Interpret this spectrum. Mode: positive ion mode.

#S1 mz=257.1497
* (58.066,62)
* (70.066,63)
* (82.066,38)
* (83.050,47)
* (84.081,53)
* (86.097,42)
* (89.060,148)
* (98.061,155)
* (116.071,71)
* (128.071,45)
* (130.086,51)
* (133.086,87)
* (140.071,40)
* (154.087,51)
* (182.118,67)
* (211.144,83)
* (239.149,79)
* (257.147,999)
Unassigned. Retention 180 s.

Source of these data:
Source given for the study: environmental samples
Study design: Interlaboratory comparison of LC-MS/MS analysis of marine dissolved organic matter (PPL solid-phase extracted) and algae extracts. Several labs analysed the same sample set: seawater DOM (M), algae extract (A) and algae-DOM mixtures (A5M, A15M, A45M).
Sample: extract: PPL solid-phase extraction; material: marine dissolved organic matter, PPL extract; method: laboratory 12
Project: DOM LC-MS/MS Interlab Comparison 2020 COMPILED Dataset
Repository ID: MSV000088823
